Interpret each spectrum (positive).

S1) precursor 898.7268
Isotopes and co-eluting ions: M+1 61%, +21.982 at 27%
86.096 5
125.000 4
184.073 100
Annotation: phosphatidylcholine; PC 44:2; C52H100NO8P; [M+H]+. Elutes at 16.1 min.

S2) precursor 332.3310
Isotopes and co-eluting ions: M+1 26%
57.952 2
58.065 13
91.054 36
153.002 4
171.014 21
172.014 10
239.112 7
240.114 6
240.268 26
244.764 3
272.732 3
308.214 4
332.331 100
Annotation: Benzyl-dimethyl-tetradecylammonium, CCCCCCCCCCCCCC[N+](C)(C)Cc1ccccc1 or a close isomer (C23H42N, [M]+). Confidence 0.98. Elutes at 16.1 min.
Possible structures for C23H42N [M]+ (probability): Benzyl-dimethyl-tetradecylammonium, CCCCCCCCCCCCCC[N+](C)(C)Cc1ccccc1 0.48; none of these 0.52

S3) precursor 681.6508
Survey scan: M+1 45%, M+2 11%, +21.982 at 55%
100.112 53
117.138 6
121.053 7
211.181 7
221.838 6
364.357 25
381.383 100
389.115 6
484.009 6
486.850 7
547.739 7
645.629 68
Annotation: C42H85N2O4+; most likely C42H84N2O4 as [M+H]+. No structure assigned. Likely class: Fatty Acyls. Confidence 0.98. Elutes at 16.2 min.
Possible structures for C42H84N2O4 [M+H]+ (probability): CCCCCCC(O)CCCCCCCCCCC(=O)NCCCCCCNC(=O)CCCCCCCCCCC(O)CCCCCC 0.30; none of these 0.70

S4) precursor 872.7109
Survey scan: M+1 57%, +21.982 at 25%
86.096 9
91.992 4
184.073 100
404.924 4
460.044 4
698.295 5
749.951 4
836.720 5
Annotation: Level 3: PC 42:1 | C50H98NO8P | [M+H]+. Elutes at 16.2 min.

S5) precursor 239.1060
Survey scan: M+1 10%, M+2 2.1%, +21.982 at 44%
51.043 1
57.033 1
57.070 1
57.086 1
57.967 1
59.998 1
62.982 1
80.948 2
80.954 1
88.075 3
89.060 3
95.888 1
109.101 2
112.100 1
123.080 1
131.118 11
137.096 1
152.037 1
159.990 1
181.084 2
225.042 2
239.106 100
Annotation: Best structure, with high confidence: 4-(2-Hydroxyethyl)-1-piperazineethanesulfonic acid, O=S(=O)(O)CCN1CCN(CCO)CC1 (C8H18N2O4S, [M+H]+). Confidence 0.95. Elutes at 16.2 min.
Possible structures for C8H18N2O4S [M+H]+ (probability): 4-(2-Hydroxyethyl)-1-piperazineethanesulfonic acid, O=S(=O)(O)CCN1CCN(CCO)CC1 0.95; none of these 0.05

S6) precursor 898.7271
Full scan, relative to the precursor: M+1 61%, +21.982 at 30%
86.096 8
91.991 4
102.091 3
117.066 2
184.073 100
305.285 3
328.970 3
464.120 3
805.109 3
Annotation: Fragments are those of a phosphatidylcholine. Mass fits PC 44:2, C52H100NO8P, as [M+H]+. Sum composition; the individual chains are not resolved. Elutes at 16.2 min.

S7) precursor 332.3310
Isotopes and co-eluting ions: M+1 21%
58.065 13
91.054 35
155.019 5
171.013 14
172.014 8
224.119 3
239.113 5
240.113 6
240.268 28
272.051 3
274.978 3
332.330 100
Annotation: Benzyl-dimethyl-tetradecylammonium, CCCCCCCCCCCCCC[N+](C)(C)Cc1ccccc1 or a close isomer (C23H42N, [M]+). Confidence 0.98. Elutes at 16.3 min.
Possible structures for C23H42N [M]+ (probability): Benzyl-dimethyl-tetradecylammonium, CCCCCCCCCCCCCC[N+](C)(C)Cc1ccccc1 0.48; none of these 0.52

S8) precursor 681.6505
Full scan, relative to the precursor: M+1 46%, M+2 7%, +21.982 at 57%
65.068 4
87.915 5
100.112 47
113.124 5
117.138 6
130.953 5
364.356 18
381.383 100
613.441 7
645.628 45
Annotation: C42H85N2O4+; most likely C42H84N2O4 as [M+H]+. No structure assigned. Confidence 0.99. Elutes at 16.3 min.
Possible structures for C42H84N2O4 [M+H]+ (probability): CCCCCCC(O)CCCCCCCCCCC(=O)NCCCCCCNC(=O)CCCCCCCCCCC(O)CCCCCC 0.30; none of these 0.70

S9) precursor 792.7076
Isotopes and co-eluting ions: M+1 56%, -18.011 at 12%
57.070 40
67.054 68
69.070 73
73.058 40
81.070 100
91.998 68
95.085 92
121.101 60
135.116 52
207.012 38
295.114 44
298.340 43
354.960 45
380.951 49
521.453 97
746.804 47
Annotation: Ion formula C49H94NO6+; adduct and structure open. Likely class: Glycerolipids. Confidence 1.00. Elutes at 16.3 min.

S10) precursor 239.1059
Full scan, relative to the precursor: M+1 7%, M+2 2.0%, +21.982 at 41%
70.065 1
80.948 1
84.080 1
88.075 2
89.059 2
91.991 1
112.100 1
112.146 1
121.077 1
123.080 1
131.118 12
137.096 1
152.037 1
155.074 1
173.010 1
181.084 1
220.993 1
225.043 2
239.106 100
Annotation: Best structure, with high confidence: 4-(2-Hydroxyethyl)-1-piperazineethanesulfonic acid, O=S(=O)(O)CCN1CCN(CCO)CC1 (C8H18N2O4S, [M+H]+). Likely class: Diazinanes. Confidence 0.95. Elutes at 16.3 min.
Possible structures for C8H18N2O4S [M+H]+ (probability): 4-(2-Hydroxyethyl)-1-piperazineethanesulfonic acid, O=S(=O)(O)CCN1CCN(CCO)CC1 0.95; none of these 0.05

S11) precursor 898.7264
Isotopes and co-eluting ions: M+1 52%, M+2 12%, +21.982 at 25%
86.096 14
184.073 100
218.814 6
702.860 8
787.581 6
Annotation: PC 44:2, C52H100NO8P, [M+H]+; phosphatidylcholine by its class-specific fragments. Only the total of carbons and double bonds is known. Elutes at 16.3 min.

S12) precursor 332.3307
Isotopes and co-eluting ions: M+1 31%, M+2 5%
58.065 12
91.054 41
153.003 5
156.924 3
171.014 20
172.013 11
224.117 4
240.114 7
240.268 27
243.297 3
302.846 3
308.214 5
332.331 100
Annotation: Benzyl-dimethyl-tetradecylammonium, CCCCCCCCCCCCCC[N+](C)(C)Cc1ccccc1 or a close isomer (C23H42N, [M]+). Likely class: Benzene and substituted derivatives. Confidence 0.98. Elutes at 16.4 min.
Possible structures for C23H42N [M]+ (probability): Benzyl-dimethyl-tetradecylammonium, CCCCCCCCCCCCCC[N+](C)(C)Cc1ccccc1 0.48; none of these 0.52

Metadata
Species: Homo sapiens
MS platform: Thermo Q Exactive Orbitrap
This injection: treatment: 13C3 serine tracer; genotype: wild type; method: reversed phase C18, positive mode; time: 24 hours; material: lung cancer cells; strain: A549
Project: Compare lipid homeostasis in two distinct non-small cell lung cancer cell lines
